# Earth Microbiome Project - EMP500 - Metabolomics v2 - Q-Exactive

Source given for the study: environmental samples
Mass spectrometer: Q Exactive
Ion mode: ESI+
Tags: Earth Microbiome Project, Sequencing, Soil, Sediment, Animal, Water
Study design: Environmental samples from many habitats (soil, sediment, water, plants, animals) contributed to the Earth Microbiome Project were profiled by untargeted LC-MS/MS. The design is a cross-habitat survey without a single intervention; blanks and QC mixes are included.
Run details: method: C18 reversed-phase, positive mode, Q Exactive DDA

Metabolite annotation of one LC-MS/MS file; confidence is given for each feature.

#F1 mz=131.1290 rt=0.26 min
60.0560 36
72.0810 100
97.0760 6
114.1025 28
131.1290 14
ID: Agmatine, N=C(N)NCCCCN; C5H14N4, [M+H]+. No standard was run. Class: Organonitrogen compounds. (p = 0.95).
Chance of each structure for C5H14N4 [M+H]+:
  Agmatine, N=C(N)NCCCCN: 95%
  none of these: 5%
Peaks:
  72.0810 C4H10N+
  114.1025 C5H12N3+
  131.1290 precursor

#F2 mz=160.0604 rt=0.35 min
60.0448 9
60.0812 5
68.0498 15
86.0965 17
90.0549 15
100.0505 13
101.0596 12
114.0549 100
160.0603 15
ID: Ion C6H10NO4+, likely [M+H]+ of C6H9NO4; structure open. Class: Carboxylic acids and derivatives. (p = 0.88).
Chance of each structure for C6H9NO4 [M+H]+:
  O=C(O)C1CCC(C(=O)O)N1: 34%
  CC1(C(=O)O)CC(C(=O)O)N1 (in silico): 7%
  none of these: 59%
Peaks:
  60.0448 C2H6NO+
  60.0812 C3H10N+
  68.0498 C4H6N+
  90.0549 C3H8NO2+
  101.0596 C5H9O2+
  114.0549 C5H8NO2+
  160.0603 precursor

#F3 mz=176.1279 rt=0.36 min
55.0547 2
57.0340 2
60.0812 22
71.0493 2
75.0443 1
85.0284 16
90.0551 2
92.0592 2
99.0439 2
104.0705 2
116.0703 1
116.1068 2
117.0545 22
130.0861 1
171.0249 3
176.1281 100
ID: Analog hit: Carnitine | C[N+](C)(C)CC(O)CC(=O)O | [M]+ | delta +14.0157 | +CH2. (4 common, 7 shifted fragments) Ion formula C8H18NO3+. Probably one more CH2 (methylated form or homolog); the site is not known. Treat the relationship as a lead only.
Peaks:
  55.0547 C4H7+
  57.0340 C3H5O+
  60.0812 C3H10N+
  71.0493 C4H7O+
  85.0284 C4H5O2+
  99.0439 C5H7O2+
  116.0703 C5H10NO2+
  116.1068 C6H14NO+
  117.0545 C5H9O3+
  176.1281 precursor

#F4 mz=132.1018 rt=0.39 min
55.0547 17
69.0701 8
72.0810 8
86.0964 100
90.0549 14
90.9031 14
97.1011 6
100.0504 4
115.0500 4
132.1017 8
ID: Ion C6H14NO2+, likely [M+H]+ of C6H13NO2; structure open. Class: Carboxylic acids and derivatives. (p = 0.95).
Chance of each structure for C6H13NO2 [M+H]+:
  Leucine, CC(C)CC(N)C(=O)O: 49%
  Isoleucine, CCC(C)C(N)C(=O)O: 8%
  none of these: 43%
Peaks:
  55.0547 C4H7+
  69.0701 C5H9+
  72.0810 C4H10N+
  86.0964 C5H12N+
  90.0549 C3H8NO2+
  132.1017 precursor

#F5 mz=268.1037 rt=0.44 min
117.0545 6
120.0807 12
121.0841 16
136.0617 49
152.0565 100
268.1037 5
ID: Ion C10H14N5O4+, likely [M+H]+ of C10H13N5O4; structure open. Class: Purine nucleosides. (p = 0.99).
Chance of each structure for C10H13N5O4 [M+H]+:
  2'-Deoxyguanosine, N=c1nc(O)c2ncn(C3CC(O)C(CO)O3)c2[nH]1: 21%
  O=c1[nH]c(NC2CC(O)C(CO)O2)nc2nc[nH]c12: 4%
  none of these: 75%
Peaks:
  117.0545 C5H9O3+
  120.0807 C8H10N+
  136.0617 C5H6N5+
  152.0565 C5H6N5O+
  268.1037 precursor

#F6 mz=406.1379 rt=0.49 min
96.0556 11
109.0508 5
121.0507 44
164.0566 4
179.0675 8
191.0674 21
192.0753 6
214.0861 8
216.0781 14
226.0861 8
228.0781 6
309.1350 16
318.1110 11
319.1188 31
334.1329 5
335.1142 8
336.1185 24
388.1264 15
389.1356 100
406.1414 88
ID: Unassigned.

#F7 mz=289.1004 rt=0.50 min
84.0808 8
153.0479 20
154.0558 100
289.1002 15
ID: Best ion formula, uncertain: C15H17N2O2S+. (p = 0.51).
Peaks:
  84.0808 C5H10N+
  153.0479 C7H9N2S+
  154.0558 C7H10N2S+•
  289.1002 precursor

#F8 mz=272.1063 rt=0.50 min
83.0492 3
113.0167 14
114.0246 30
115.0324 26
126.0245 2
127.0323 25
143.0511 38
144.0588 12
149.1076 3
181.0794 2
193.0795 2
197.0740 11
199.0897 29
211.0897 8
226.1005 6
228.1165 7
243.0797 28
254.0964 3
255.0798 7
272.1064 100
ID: Ion C11H18N3O3S+, likely [M+H]+ of C11H17N3O3S; structure open. (p = 0.98).
Peaks:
  83.0492 C5H7O+
  113.0167 C4H5N2S+
  115.0324 C4H7N2S+
  127.0323 C5H7N2S+
  144.0588 C5H10N3S+
  149.1076 C9H13N2+
  181.0794 C9H13N2S+
  193.0795 C10H13N2S+
  197.0740 C9H13N2OS+
  199.0897 C9H15N2OS+
  211.0897 C10H15N2OS+
  226.1005 C10H16N3OS+
  228.1165 C10H18N3OS+
  243.0797 C10H15N2O3S+
  254.0964 C11H16N3O2S+
  255.0798 C11H15N2O3S+
  272.1064 precursor

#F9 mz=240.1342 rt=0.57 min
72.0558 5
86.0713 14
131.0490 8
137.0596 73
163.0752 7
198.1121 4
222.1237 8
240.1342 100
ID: Ion C11H18N3O3+, likely [M+H]+ of C11H17N3O3; structure open. Class: Phenols. (p = 0.99).
Chance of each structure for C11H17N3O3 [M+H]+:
  COc1cc(CC(O)CN=C(N)N)ccc1O (in silico): 15%
  none of these: 85%
Peaks:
  86.0713 C3H8N3+
  131.0490 C9H7O+
  137.0596 C8H9O2+
  163.0752 C10H11O2+
  198.1121 C10H16NO3+
  222.1237 C11H16N3O2+
  240.1342 precursor

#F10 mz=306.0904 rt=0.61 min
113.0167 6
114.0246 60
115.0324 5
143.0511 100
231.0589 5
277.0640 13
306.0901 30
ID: Ion C14H16N3O3S+; neutral C14H15N3O3S, RDBE 9; structure open.
Peaks:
  113.0167 C4H5N2S+
  115.0324 C4H7N2S+
  231.0589 C12H11N2OS+
  277.0640 C13H13N2O3S+
  306.0901 precursor

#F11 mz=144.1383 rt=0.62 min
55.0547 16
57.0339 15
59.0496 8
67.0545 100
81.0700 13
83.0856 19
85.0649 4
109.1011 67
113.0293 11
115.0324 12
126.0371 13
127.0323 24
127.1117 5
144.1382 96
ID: The ion is C8H18NO+. (p = 1.00).
Peaks:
  55.0547 C4H7+
  57.0339 C3H5O+
  59.0496 C3H7O+
  67.0545 C5H7+
  81.0700 C6H9+
  83.0856 C6H11+
  85.0649 C5H9O+
  109.1011 C8H13+
  127.1117 C8H15O+
  144.1382 precursor

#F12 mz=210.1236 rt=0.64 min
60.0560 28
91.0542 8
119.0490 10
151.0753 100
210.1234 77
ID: The ion is C10H16N3O2+. Class: Phenols. (p = 0.93).
Peaks:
  91.0542 C7H7+
  119.0490 C8H7O+
  151.0753 C9H11O2+
  210.1234 precursor

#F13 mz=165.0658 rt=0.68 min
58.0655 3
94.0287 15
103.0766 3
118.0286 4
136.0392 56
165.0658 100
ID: The ion is C8H9N2O2+. (p = 1.00).
Peaks:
  94.0287 C5H4NO+
  118.0286 C7H4NO+
  136.0392 C7H6NO2+
  165.0658 precursor

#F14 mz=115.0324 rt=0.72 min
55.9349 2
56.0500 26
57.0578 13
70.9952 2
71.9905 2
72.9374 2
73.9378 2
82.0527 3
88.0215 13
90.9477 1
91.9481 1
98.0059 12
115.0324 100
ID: Ion C4H7N2S+, likely [M+H]+ of C4H6N2S; structure open. (p = 0.97).
Chance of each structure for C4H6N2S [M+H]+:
  4-methyl-1,3-dihydroimidazole-2-thione, Cc1c[nH]c(=S)[nH]1: 7%
  3,4-dihydro-2H-1,2-thiazole-1-carbonitrile, N#CS1=CCCN1: 4%
  CC(N)=CSC#N (in silico): 4%
  none of these: 85%
Peaks:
  56.0500 C3H6N+
  70.9952 C3H3S+
  71.9905 C2H2NS+
  88.0215 C3H6NS+
  98.0059 C4H4NS+
  115.0324 precursor

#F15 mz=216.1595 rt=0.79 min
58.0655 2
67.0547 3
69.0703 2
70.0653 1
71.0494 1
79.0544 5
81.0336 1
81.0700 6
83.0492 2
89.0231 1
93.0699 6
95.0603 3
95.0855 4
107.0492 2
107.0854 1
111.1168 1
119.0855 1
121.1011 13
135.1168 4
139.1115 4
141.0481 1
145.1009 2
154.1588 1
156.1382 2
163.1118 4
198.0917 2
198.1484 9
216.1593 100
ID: Ion C11H22NO3+, likely [M+H]+ of C11H21NO3; structure open. (p = 0.88).
Peaks:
  58.0655 C3H8N+
  67.0547 C5H7+
  69.0703 C5H9+
  70.0653 C4H8N+
  71.0494 C4H7O+
  79.0544 C6H7+
  81.0336 C5H5O+
  81.0700 C6H9+
  83.0492 C5H7O+
  89.0231 C3H5O3+
  93.0699 C7H9+
  95.0855 C7H11+
  107.0492 C7H7O+
  107.0854 C8H11+
  111.1168 C8H15+
  119.0855 C9H11+
  121.1011 C9H13+
  135.1168 C10H15+
  139.1115 C9H15O+
  145.1009 C11H13+
  154.1588 C10H20N+
  156.1382 C9H18NO+
  163.1118 C11H15O+
  198.1484 C11H20NO2+
  216.1593 precursor

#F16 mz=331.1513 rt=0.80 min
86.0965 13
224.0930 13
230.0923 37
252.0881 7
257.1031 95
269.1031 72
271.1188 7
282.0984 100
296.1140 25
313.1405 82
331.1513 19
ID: Best formula C15H18N6O3 as [M+H]+; not identified further.
Peaks:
  86.0965 C5H12N+
  224.0930 C12H10N5+
  230.0923 C12H12N3O2+
  252.0881 C13H10N5O+
  257.1031 C13H13N4O2+
  269.1031 C14H13N4O2+
  271.1188 C14H15N4O2+
  282.0984 C14H12N5O2+
  296.1140 C15H14N5O2+
  313.1405 C15H17N6O2+
  331.1513 precursor

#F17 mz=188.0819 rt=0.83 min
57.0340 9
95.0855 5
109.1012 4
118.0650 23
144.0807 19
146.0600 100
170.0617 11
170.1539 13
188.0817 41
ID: The ion is C10H10N3O+. (p = 0.99).
Peaks:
  57.0340 C3H5O+
  118.0650 C8H8N+
  146.0600 C9H8NO+
  188.0817 precursor

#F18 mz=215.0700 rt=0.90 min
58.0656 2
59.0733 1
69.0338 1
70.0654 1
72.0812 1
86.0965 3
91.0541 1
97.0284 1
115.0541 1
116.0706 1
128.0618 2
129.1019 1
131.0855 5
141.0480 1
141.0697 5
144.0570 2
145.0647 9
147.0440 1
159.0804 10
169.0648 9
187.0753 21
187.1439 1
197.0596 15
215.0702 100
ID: Formula only (level 4): ion C13H11O3+; adduct uncertain.
Peaks:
  69.0338 C4H5O+
  91.0541 C7H7+
  97.0284 C5H5O2+
  115.0541 C9H7+
  131.0855 C10H11+
  141.0697 C11H9+
  145.0647 C10H9O+
  147.0440 C9H7O2+
  159.0804 C11H11O+
  169.0648 C12H9O+
  187.0753 C12H11O2+
  197.0596 C13H9O2+
  215.0702 precursor

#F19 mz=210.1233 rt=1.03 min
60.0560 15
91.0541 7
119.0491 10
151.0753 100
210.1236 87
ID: Ion C10H16N3O2+, likely [M+H]+ of C10H15N3O2; structure open. Class: Phenols. (p = 0.93).
Chance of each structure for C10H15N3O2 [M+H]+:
  COc1cc(CCNC(=N)N)ccc1O (in silico): 22%
  none of these: 78%
Peaks:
  91.0541 C7H7+
  119.0491 C8H7O+
  151.0753 C9H11O2+
  210.1236 precursor

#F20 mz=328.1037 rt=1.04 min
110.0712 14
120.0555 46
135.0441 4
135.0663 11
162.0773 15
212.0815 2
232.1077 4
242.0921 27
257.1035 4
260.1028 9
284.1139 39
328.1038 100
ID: Ion C15H14N5O4+, likely [M+H]+ of C15H13N5O4; structure open. (p = 0.98).
Peaks:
  110.0712 C5H8N3+
  120.0555 C6H6N3+
  135.0441 C8H7O2+
  135.0663 C6H7N4+
  162.0773 C7H8N5+
  212.0815 C12H10N3O+
  232.1077 C12H14N3O2+
  242.0921 C13H12N3O2+
  257.1035 C13H13N4O2+
  260.1028 C13H14N3O3+
  284.1139 C14H14N5O2+
  328.1038 precursor
